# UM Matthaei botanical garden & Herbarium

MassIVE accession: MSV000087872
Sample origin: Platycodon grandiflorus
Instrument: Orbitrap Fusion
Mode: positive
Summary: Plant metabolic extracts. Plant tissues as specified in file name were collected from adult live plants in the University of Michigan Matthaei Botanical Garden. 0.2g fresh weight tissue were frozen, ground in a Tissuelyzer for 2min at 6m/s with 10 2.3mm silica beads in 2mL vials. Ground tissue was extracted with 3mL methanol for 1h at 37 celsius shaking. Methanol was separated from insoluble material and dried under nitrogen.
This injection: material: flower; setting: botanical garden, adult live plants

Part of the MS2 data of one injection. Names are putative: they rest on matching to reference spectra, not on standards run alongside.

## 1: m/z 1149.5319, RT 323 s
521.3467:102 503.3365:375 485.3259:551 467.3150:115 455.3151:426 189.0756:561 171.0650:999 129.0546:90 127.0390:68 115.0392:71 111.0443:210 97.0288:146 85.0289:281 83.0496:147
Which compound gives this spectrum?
Ion C54H85O26+, likely [M+H]+ of C54H84O26; structure open. (p = 0.98).
Peak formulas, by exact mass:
  503.3365 C30H47O6+
  485.3259 C30H45O5+
  467.3150 C30H43O4+
  455.3151 C29H43O4+
  189.0756 C8H13O5+
  171.0650 C8H11O4+
  129.0546 C6H9O3+
  127.0390 C6H7O3+
  115.0392 C5H7O3+
  111.0443 C6H7O2+
  97.0288 C5H5O2+
  85.0289 C4H5O2+
  83.0496 C5H7O+

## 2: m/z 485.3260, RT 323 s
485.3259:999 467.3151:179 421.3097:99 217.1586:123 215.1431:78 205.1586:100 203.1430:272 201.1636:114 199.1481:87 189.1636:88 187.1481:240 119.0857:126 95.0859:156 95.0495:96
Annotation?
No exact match. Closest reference: Asiatic Acid, CC1CCC2(C(=O)O)CCC3(C)C(=CCC4C5(C)CC(O)C(O)C(C)(CO)C5CCC43C)C2C1C ([M+H-H2O]+ 471.3469), shifted by +13.9793 (+O -H2). Ion formula C30H45O5+. Probably CH2 oxidized to a carbonyl; the site is not known. Treat the relationship as a lead only. May be an in-source fragment of 1.
Peak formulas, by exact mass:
  485.3259 C30H45O5+ precursor
  467.3151 C30H43O4+ (H2O lost)
  421.3097 C29H41O2+ (CH2O2 + H2O lost)
  217.1586 C15H21O+
  215.1431 C15H19O+
  205.1586 C14H21O+
  203.1430 C14H19O+
  201.1636 C15H21+
  199.1481 C15H19+
  189.1636 C14H21+
  187.1481 C14H19+
  119.0857 C9H11+
  95.0859 C7H11+
  95.0495 C6H7O+

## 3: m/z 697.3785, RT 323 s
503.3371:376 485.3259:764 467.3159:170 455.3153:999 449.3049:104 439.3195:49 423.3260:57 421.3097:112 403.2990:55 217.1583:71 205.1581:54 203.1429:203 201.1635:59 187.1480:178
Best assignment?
Ion C36H57O13+, likely [M+H]+ of C36H56O13; structure open. (p = 0.99).
Peak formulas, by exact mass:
  503.3371 C30H47O6+ (C6H10O7 lost)
  485.3259 C30H45O5+
  467.3159 C30H43O4+
  455.3153 C29H43O4+
  439.3195 C29H43O3+
  423.3260 C29H43O2+
  421.3097 C29H41O2+
  217.1583 C15H21O+
  205.1581 C14H21O+
  203.1429 C14H19O+
  201.1635 C15H21+
  187.1480 C14H19+

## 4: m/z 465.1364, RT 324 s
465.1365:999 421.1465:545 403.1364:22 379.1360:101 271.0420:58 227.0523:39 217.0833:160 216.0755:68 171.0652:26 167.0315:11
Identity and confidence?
Ion C20H26NaO11+, likely [M+Na]+ of C20H26O11; structure open. (p = 0.97).
Ranked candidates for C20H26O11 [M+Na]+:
  CC=Cc1cc(OC)c(OC2OC(COC(=O)CC(=O)O)C(O)C(O)C2O)c(OC)c1 (in silico): 0.18
  not listed: 0.82
Peak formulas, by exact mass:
  465.1365 C20H26NaO11+ precursor
  421.1465 C19H26NaO9+ (CO2 lost)
  403.1364 C19H24NaO8+ (CH2O3 lost)
  379.1360 C17H24NaO8+ (C3H2O3 lost)
  271.0420 C9H12NaO8+ (C11H14O3 lost)
  227.0523 C8H12NaO6+
  217.0833 C11H14NaO3+
  216.0755 C11H13NaO3+•
  171.0652 C8H11O4+

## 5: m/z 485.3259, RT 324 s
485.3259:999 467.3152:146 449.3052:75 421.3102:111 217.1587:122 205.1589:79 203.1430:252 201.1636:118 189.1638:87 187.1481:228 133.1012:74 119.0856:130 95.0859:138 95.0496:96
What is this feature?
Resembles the [M+H-H2O]+ spectrum of Asiatic Acid (CC1CCC2(C(=O)O)CCC3(C)C(=CCC4C5(C)CC(O)C(O)C(C)(CO)C5CCC43C)C2C1C, m/z 471.3469); the precursor differs by +O -H2. Ion formula C30H45O5+. Reads as CH2 oxidized to a carbonyl. The formula is firmer than the structure. Co-elutes with 1, which gives this ion as a fragment: possibly formed in the source.
Peak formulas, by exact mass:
  485.3259 C30H45O5+ precursor
  467.3152 C30H43O4+ (H2O lost)
  449.3052 C30H41O3+ (2 H2O lost)
  421.3102 C29H41O2+ (CH2O2 + H2O lost)
  217.1587 C15H21O+
  205.1589 C14H21O+
  203.1430 C14H19O+
  201.1636 C15H21+
  189.1638 C14H21+
  187.1481 C14H19+
  133.1012 C10H13+
  119.0856 C9H11+
  95.0859 C7H11+
  95.0496 C6H7O+

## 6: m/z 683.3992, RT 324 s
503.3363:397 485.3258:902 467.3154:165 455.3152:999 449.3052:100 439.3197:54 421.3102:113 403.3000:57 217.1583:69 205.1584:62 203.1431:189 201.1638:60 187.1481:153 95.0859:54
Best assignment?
Ion C36H59O12+, likely [M+H]+ of C36H58O12; structure open. (p = 0.99).
Peak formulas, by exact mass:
  503.3363 C30H47O6+ (C6H12O6 lost)
  485.3258 C30H45O5+ (C6H14O7 lost)
  455.3152 C29H43O4+
  439.3197 C29H43O3+
  217.1583 C15H21O+
  205.1584 C14H21O+
  203.1431 C14H19O+
  201.1638 C15H21+
  187.1481 C14H19+
  95.0859 C7H11+

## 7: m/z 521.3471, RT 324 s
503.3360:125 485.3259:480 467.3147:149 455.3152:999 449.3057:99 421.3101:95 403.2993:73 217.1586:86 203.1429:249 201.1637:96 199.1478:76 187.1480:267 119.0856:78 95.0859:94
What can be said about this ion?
C30H48O7, [M+H]+: Platicodigenin or an isomer (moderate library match). CC1(C)CCC2(C(=O)O)C(O)CC3(C)C(=CCC4C5(C)CC(O)C(O)C(CO)(CO)C5CCC43C)C2C1.
Peak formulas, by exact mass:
  503.3360 C30H47O6+ (H2O lost)
  485.3259 C30H45O5+ (2 H2O lost)
  467.3147 C30H43O4+ (3 H2O lost)
  455.3152 C29H43O4+ (CH6O3 lost)
  449.3057 C30H41O3+ (H8O4 lost)
  421.3101 C29H41O2+ (CH8O5 lost)
  403.2993 C29H39O+ (CH10O6 lost)
  217.1586 C15H21O+
  203.1429 C14H19O+
  201.1637 C15H21+
  199.1478 C15H19+
  187.1480 C14H19+
  119.0856 C9H11+

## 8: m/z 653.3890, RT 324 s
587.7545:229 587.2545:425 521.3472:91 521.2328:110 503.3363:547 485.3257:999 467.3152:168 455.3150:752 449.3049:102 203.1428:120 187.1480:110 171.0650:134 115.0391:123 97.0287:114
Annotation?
Ion C35H57O11+, likely [M+H]+ of C35H56O11; structure open. (p = 0.99).
Peak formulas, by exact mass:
  521.3472 C30H49O7+ (C5H8O4 lost)
  503.3363 C30H47O6+ (C5H10O5 lost)
  485.3257 C30H45O5+ (C5H12O6 lost)
  455.3150 C29H43O4+ (C6H14O7 lost)
  203.1428 C14H19O+
  187.1480 C14H19+
  171.0650 C8H11O4+
  115.0391 C5H7O3+
  97.0287 C5H5O2+

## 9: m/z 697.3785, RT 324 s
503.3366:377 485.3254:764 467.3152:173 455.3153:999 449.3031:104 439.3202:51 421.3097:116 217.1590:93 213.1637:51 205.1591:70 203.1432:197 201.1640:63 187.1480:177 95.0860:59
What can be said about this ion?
Ion C36H57O13+, likely [M+H]+ of C36H56O13; structure open. (p = 0.99).
Peak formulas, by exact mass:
  503.3366 C30H47O6+ (C6H10O7 lost)
  485.3254 C30H45O5+
  467.3152 C30H43O4+
  455.3153 C29H43O4+
  439.3202 C29H43O3+
  421.3097 C29H41O2+
  217.1590 C15H21O+
  213.1637 C16H21+
  205.1591 C14H21O+
  203.1432 C14H19O+
  201.1640 C15H21+
  187.1480 C14H19+
  95.0860 C7H11+

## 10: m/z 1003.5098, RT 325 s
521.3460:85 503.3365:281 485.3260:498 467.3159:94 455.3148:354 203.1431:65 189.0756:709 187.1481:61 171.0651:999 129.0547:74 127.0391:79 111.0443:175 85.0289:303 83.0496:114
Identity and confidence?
Composition C49H79O21+; not identified further. Class: Prenol lipids. (p = 0.98).
Peak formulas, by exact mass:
  503.3365 C30H47O6+
  485.3260 C30H45O5+
  467.3159 C30H43O4+
  455.3148 C29H43O4+
  203.1431 C14H19O+
  189.0756 C8H13O5+
  187.1481 C14H19+
  171.0651 C8H11O4+
  129.0547 C6H9O3+
  127.0391 C6H7O3+
  111.0443 C6H7O2+
  85.0289 C4H5O2+
  83.0496 C5H7O+

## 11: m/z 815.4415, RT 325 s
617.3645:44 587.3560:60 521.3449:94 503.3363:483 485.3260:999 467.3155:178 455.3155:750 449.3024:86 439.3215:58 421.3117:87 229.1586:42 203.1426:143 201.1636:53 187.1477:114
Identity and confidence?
Ion C41H67O16+, likely [M+H]+ of C41H66O16; structure open. (p = 0.99).
Peak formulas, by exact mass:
  587.3560 C34H51O8+
  521.3449 C30H49O7+
  503.3363 C30H47O6+
  485.3260 C30H45O5+
  467.3155 C30H43O4+
  455.3155 C29H43O4+
  439.3215 C29H43O3+
  421.3117 C29H41O2+
  229.1586 C16H21O+
  203.1426 C14H19O+
  201.1636 C15H21+
  187.1477 C14H19+

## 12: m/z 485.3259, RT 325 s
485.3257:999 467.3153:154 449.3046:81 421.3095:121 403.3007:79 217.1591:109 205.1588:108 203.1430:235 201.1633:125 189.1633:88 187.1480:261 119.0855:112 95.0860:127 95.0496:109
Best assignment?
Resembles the [M+H]+ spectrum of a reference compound (C=C(C)C1CCC2(C(=O)O)CCC3(C)C(CCC4C5(C)CCC(=O)C(C)(C)C5C(O)CC43C)C12, m/z 471.3469); the precursor differs by +O -H2. So [M+H]+ of C30H44O5. Suggests CH2 oxidized to a carbonyl. The link is tentative. May be an in-source fragment of 6.
Peak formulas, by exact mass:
  485.3257 C30H45O5+ precursor
  467.3153 C30H43O4+ (H2O lost)
  449.3046 C30H41O3+ (2 H2O lost)
  421.3095 C29H41O2+ (CH2O2 + H2O lost)
  403.3007 C29H39O+ (CH6O4 lost)
  217.1591 C15H21O+
  205.1588 C14H21O+
  203.1430 C14H19O+
  201.1633 C15H21+
  189.1633 C14H21+
  187.1480 C14H19+
  119.0855 C9H11+
  95.0860 C7H11+
  95.0496 C6H7O+

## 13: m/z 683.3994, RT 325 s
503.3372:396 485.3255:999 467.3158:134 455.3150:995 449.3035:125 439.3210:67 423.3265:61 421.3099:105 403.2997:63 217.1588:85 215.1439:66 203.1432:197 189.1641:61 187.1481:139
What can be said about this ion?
Ion C36H59O12+, likely [M+H]+ of C36H58O12; structure open. (p = 0.99).
Peak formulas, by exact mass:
  503.3372 C30H47O6+ (C6H12O6 lost)
  485.3255 C30H45O5+ (C6H14O7 lost)
  455.3150 C29H43O4+
  439.3210 C29H43O3+
  423.3265 C29H43O2+
  217.1588 C15H21O+
  215.1439 C15H19O+
  203.1432 C14H19O+
  189.1641 C14H21+
  187.1481 C14H19+

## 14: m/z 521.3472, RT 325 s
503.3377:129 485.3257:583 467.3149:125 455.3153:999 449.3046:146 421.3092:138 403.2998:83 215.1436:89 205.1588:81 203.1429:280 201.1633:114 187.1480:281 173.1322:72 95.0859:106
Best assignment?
C30H48O7, [M+H]+: Platicodigenin or an isomer (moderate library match). C1CC2(C)C(CC=C3C4CC(C)(C)CCC4(C(=O)O)C(O)CC32C)C2(C)CC(O)C(O)C(CO)(CO)C12.
Peak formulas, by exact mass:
  503.3377 C30H47O6+ (H2O lost)
  485.3257 C30H45O5+ (2 H2O lost)
  467.3149 C30H43O4+ (3 H2O lost)
  455.3153 C29H43O4+ (CH6O3 lost)
  449.3046 C30H41O3+ (H8O4 lost)
  421.3092 C29H41O2+ (CH8O5 lost)
  403.2998 C29H39O+ (CH10O6 lost)
  215.1436 C15H19O+
  205.1588 C14H21O+
  203.1429 C14H19O+
  201.1633 C15H21+
  187.1480 C14H19+
  173.1322 C13H17+

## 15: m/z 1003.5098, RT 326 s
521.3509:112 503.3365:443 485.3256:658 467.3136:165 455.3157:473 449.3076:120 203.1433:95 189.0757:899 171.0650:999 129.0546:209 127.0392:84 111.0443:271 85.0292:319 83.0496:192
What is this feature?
Ion C49H79O21+, likely [M+H]+ of C49H78O21; structure open. (p = 0.95).
Peak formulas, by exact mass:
  503.3365 C30H47O6+
  485.3256 C30H45O5+
  467.3136 C30H43O4+
  455.3157 C29H43O4+
  203.1433 C14H19O+
  189.0757 C8H13O5+
  171.0650 C8H11O4+
  129.0546 C6H9O3+
  127.0392 C6H7O3+
  111.0443 C6H7O2+
  85.0292 C4H5O2+
  83.0496 C5H7O+

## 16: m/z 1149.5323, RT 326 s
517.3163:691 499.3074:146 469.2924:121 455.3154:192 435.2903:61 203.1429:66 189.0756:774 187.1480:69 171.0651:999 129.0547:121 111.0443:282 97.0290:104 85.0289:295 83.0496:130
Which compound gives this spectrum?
Ion C54H85O26+, likely [M+H]+ of C54H84O26; structure open. Class: Prenol lipids. (p = 0.96).
Peak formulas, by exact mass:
  517.3163 C30H45O7+
  499.3074 C30H43O6+
  455.3154 C29H43O4+
  435.2903 C29H39O3+
  203.1429 C14H19O+
  189.0756 C8H13O5+
  187.1480 C14H19+
  171.0651 C8H11O4+
  129.0547 C6H9O3+
  111.0443 C6H7O2+
  97.0290 C5H5O2+
  85.0289 C4H5O2+
  83.0496 C5H7O+

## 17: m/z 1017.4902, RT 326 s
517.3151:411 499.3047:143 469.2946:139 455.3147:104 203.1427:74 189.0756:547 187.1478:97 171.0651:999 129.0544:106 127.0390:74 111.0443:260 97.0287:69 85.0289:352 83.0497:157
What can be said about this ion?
Composition C49H77O22+; not identified further. (p = 0.97).
Peak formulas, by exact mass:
  517.3151 C30H45O7+
  499.3047 C30H43O6+
  469.2946 C29H41O5+
  455.3147 C29H43O4+
  203.1427 C14H19O+
  189.0756 C8H13O5+
  187.1478 C14H19+
  171.0651 C8H11O4+
  129.0544 C6H9O3+
  127.0390 C6H7O3+
  111.0443 C6H7O2+
  97.0287 C5H5O2+
  85.0289 C4H5O2+
  83.0497 C5H7O+

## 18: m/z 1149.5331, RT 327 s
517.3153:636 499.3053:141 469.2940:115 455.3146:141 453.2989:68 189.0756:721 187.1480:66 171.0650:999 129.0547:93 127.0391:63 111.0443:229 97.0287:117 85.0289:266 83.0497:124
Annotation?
Ion C54H85O26+, likely [M+H]+ of C54H84O26; structure open. (p = 0.96).
Peak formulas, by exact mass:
  517.3153 C30H45O7+
  499.3053 C30H43O6+
  469.2940 C29H41O5+
  455.3146 C29H43O4+
  453.2989 C29H41O4+
  189.0756 C8H13O5+
  187.1480 C14H19+
  171.0650 C8H11O4+
  129.0547 C6H9O3+
  127.0391 C6H7O3+
  111.0443 C6H7O2+
  97.0287 C5H5O2+
  85.0289 C4H5O2+
  83.0497 C5H7O+

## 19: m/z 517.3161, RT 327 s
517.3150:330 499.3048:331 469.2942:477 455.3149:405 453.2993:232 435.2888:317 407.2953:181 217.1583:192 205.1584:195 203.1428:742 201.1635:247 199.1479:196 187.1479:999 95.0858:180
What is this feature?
Composition C30H45O7+; not identified further. (p = 1.00).
Peak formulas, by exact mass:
  517.3150 C30H45O7+ precursor
  499.3048 C30H43O6+ (H2O lost)
  469.2942 C29H41O5+ (CH4O2 lost)
  455.3149 C29H43O4+ (CH2O3 lost)
  453.2993 C29H41O4+ (CH2O2 + H2O lost)
  435.2888 C29H39O3+ (CH6O4 lost)
  407.2953 C28H39O2+ (C2H6O5 lost)
  217.1583 C15H21O+
  205.1584 C14H21O+
  203.1428 C14H19O+
  201.1635 C15H21+
  199.1479 C15H19+
  187.1479 C14H19+
  95.0858 C7H11+

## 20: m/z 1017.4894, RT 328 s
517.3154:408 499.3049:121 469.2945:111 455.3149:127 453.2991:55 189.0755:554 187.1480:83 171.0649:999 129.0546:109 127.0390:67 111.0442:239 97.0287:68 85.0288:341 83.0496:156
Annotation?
Composition C49H77O22+; not identified further. (p = 0.97).
Peak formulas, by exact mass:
  517.3154 C30H45O7+
  499.3049 C30H43O6+
  469.2945 C29H41O5+
  455.3149 C29H43O4+
  453.2991 C29H41O4+
  189.0755 C8H13O5+
  187.1480 C14H19+
  171.0649 C8H11O4+
  129.0546 C6H9O3+
  127.0390 C6H7O3+
  111.0442 C6H7O2+
  97.0287 C5H5O2+
  85.0288 C4H5O2+
  83.0496 C5H7O+

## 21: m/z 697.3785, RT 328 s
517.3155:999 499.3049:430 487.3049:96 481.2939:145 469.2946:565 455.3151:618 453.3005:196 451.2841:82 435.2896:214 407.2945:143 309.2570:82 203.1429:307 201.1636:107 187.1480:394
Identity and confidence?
Ion C36H57O13+, likely [M+H]+ of C36H56O13; structure open. (p = 0.99).
Peak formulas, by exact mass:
  517.3155 C30H45O7+ (C6H12O6 lost)
  499.3049 C30H43O6+ (C6H14O7 lost)
  487.3049 C29H43O6+
  469.2946 C29H41O5+
  455.3151 C29H43O4+
  453.3005 C29H41O4+
  407.2945 C28H39O2+
  309.2570 C23H33+
  203.1429 C14H19O+
  201.1636 C15H21+
  187.1480 C14H19+

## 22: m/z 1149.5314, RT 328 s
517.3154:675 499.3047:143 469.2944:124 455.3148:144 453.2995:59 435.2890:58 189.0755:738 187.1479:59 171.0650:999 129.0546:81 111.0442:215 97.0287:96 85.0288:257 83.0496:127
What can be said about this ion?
Ion C54H85O26+, likely [M+H]+ of C54H84O26; structure open. Class: Prenol lipids. (p = 0.96).
Peak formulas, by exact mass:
  517.3154 C30H45O7+
  499.3047 C30H43O6+
  469.2944 C29H41O5+
  455.3148 C29H43O4+
  453.2995 C29H41O4+
  435.2890 C29H39O3+
  189.0755 C8H13O5+
  187.1479 C14H19+
  171.0650 C8H11O4+
  129.0546 C6H9O3+
  111.0442 C6H7O2+
  97.0287 C5H5O2+
  85.0288 C4H5O2+
  83.0496 C5H7O+

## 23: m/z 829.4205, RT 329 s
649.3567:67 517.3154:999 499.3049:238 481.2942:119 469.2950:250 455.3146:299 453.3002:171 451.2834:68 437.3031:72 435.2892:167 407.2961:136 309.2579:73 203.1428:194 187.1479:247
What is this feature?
Ion C41H65O17+, likely [M+H]+ of C41H64O17; structure open. Class: Prenol lipids. (p = 0.96).
Peak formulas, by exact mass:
  649.3567 C35H53O11+ (C6H12O6 lost)
  517.3154 C30H45O7+
  499.3049 C30H43O6+
  481.2942 C30H41O5+
  469.2950 C29H41O5+
  455.3146 C29H43O4+
  453.3002 C29H41O4+
  451.2834 C29H39O4+
  437.3031 C29H41O3+
  435.2892 C29H39O3+
  407.2961 C28H39O2+
  309.2579 C23H33+
  203.1428 C14H19O+
  187.1479 C14H19+

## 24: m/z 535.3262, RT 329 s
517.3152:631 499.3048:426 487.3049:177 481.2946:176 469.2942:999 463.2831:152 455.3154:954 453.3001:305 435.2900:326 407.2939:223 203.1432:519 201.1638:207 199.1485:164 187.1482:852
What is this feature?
Composition C30H47O8+; not identified further. (p = 1.00).
Peak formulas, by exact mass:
  517.3152 C30H45O7+ (H2O lost)
  499.3048 C30H43O6+ (2 H2O lost)
  487.3049 C29H43O6+ (CH4O2 lost)
  481.2946 C30H41O5+ (3 H2O lost)
  469.2942 C29H41O5+ (CH6O3 lost)
  463.2831 C30H39O4+ (H8O4 lost)
  455.3154 C29H43O4+ (CH4O4 lost)
  453.3001 C29H41O4+ (CH6O4 lost)
  435.2900 C29H39O3+ (CH8O5 lost)
  407.2939 C28H39O2+ (C2H8O6 lost)
  203.1432 C14H19O+
  201.1638 C15H21+
  199.1485 C15H19+
  187.1482 C14H19+

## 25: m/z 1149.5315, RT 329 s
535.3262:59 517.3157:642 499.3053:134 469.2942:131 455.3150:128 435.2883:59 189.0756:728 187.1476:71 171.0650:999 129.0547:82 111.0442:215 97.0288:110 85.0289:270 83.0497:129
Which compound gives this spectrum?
Ion C54H85O26+, likely [M+H]+ of C54H84O26; structure open. (p = 0.96).
Peak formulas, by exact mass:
  517.3157 C30H45O7+
  499.3053 C30H43O6+
  469.2942 C29H41O5+
  455.3150 C29H43O4+
  435.2883 C29H39O3+
  189.0756 C8H13O5+
  187.1476 C14H19+
  171.0650 C8H11O4+
  129.0547 C6H9O3+
  111.0442 C6H7O2+
  97.0288 C5H5O2+
  85.0289 C4H5O2+
  83.0497 C5H7O+

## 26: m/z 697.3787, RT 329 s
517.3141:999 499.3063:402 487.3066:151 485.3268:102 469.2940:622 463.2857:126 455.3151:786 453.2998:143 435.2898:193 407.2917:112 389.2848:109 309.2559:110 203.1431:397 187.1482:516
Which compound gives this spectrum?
Ion C36H57O13+, likely [M+H]+ of C36H56O13; structure open. (p = 0.97).
Peak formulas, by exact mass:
  517.3141 C30H45O7+ (C6H12O6 lost)
  499.3063 C30H43O6+ (C6H14O7 lost)
  487.3066 C29H43O6+
  485.3268 C30H45O5+
  469.2940 C29H41O5+
  455.3151 C29H43O4+
  453.2998 C29H41O4+
  203.1431 C14H19O+
  187.1482 C14H19+

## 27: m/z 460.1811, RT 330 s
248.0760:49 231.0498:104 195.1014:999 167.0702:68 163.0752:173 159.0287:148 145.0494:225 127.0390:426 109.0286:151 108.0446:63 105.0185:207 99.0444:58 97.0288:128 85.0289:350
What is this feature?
Ion C20H30NO11+, likely [M+NH4]+ of C20H26O11; structure open. (p = 0.98).
Ranked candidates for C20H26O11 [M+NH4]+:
  C=CCc1cc(OC)c(OC2OC(COC(=O)CC(=O)O)C(O)C(O)C2O)c(OC)c1 (in silico): 0.11
  not listed: 0.89
Peak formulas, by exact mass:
  248.0760 C9H14NO7+
  231.0498 C9H11O7+
  195.1014 C11H15O3+
  167.0702 C9H11O3+
  163.0752 C10H11O2+
  159.0287 C6H7O5+
  145.0494 C6H9O4+
  127.0390 C6H7O3+
  109.0286 C6H5O2+
  105.0185 C3H5O4+
  99.0444 C5H7O2+
  97.0288 C5H5O2+
  85.0289 C4H5O2+

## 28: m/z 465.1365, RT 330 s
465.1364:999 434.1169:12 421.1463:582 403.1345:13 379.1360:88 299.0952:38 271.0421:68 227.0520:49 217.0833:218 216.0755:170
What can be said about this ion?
Ion C20H26NaO11+, likely [M+Na]+ of C20H26O11; structure open. (p = 0.97).
Ranked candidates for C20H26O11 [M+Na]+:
  CC=Cc1cc(OC)c(OC2OC(COC(=O)CC(=O)O)C(O)C(O)C2O)c(OC)c1 (in silico): 0.18
  not listed: 0.82
Peak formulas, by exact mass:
  465.1364 C20H26NaO11+ precursor
  421.1463 C19H26NaO9+ (CO2 lost)
  379.1360 C17H24NaO8+ (C3H2O3 lost)
  271.0421 C9H12NaO8+ (C11H14O3 lost)
  227.0520 C8H12NaO6+
  217.0833 C11H14NaO3+
  216.0755 C11H13NaO3+•

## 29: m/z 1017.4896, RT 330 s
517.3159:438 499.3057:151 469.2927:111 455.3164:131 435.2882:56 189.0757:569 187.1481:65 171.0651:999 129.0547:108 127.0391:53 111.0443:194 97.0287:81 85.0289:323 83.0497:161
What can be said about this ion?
Composition C49H77O22+; not identified further. (p = 0.97).
Peak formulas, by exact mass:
  517.3159 C30H45O7+
  499.3057 C30H43O6+
  469.2927 C29H41O5+
  455.3164 C29H43O4+
  435.2882 C29H39O3+
  189.0757 C8H13O5+
  187.1481 C14H19+
  171.0651 C8H11O4+
  129.0547 C6H9O3+
  127.0391 C6H7O3+
  111.0443 C6H7O2+
  97.0287 C5H5O2+
  85.0289 C4H5O2+
  83.0497 C5H7O+

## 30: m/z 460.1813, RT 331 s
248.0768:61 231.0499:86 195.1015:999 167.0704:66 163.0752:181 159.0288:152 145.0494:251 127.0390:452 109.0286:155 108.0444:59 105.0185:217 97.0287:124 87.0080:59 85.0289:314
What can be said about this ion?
Ion C20H30NO11+, likely [M+NH4]+ of C20H26O11; structure open. (p = 0.98).
Ranked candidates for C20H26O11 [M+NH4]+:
  C=CCc1cc(OC)c(OC2OC(COC(=O)CC(=O)O)C(O)C(O)C2O)c(OC)c1 (in silico): 0.11
  not listed: 0.89
Peak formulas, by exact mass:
  248.0768 C9H14NO7+
  231.0499 C9H11O7+
  195.1015 C11H15O3+
  167.0704 C9H11O3+
  163.0752 C10H11O2+
  159.0288 C6H7O5+
  145.0494 C6H9O4+
  127.0390 C6H7O3+
  109.0286 C6H5O2+
  105.0185 C3H5O4+
  97.0287 C5H5O2+
  87.0080 C3H3O3+
  85.0289 C4H5O2+

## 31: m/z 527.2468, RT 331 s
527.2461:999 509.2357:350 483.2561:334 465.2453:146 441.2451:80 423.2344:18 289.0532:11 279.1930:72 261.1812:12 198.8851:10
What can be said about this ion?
Ion C24H40NaO11+, likely [M+Na]+ of C24H40O11; structure open. (p = 0.74).
Peak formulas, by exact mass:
  527.2461 C24H40NaO11+ precursor
  509.2357 C24H38NaO10+ (H2O lost)
  483.2561 C23H40NaO9+ (CO2 lost)
  465.2453 C23H38NaO8+ (CH2O3 lost)
  441.2451 C21H38NaO8+ (C3H2O3 lost)
  423.2344 C21H36NaO7+ (C3H4O4 lost)
  279.1930 C15H28NaO3+

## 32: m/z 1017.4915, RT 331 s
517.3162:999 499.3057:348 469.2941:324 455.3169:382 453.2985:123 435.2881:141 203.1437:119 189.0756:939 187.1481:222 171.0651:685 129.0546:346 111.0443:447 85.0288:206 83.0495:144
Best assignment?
Ion C49H77O22+, likely [M+H]+ of C49H76O22; structure open. (p = 0.93).
Peak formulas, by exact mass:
  517.3162 C30H45O7+
  499.3057 C30H43O6+
  469.2941 C29H41O5+
  455.3169 C29H43O4+
  453.2985 C29H41O4+
  435.2881 C29H39O3+
  203.1437 C14H19O+
  189.0756 C8H13O5+
  187.1481 C14H19+
  171.0651 C8H11O4+
  129.0546 C6H9O3+
  111.0443 C6H7O2+
  85.0288 C4H5O2+
  83.0495 C5H7O+

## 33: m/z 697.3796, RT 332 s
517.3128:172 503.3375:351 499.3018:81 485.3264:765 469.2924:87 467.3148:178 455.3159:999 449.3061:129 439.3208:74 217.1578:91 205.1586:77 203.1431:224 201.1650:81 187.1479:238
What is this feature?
Ion C36H57O13+, likely [M+H]+ of C36H56O13; structure open. (p = 0.97).
Peak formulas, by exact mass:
  503.3375 C30H47O6+ (C6H10O7 lost)
  485.3264 C30H45O5+
  467.3148 C30H43O4+
  455.3159 C29H43O4+
  439.3208 C29H43O3+
  217.1578 C15H21O+
  205.1586 C14H21O+
  203.1431 C14H19O+
  187.1479 C14H19+
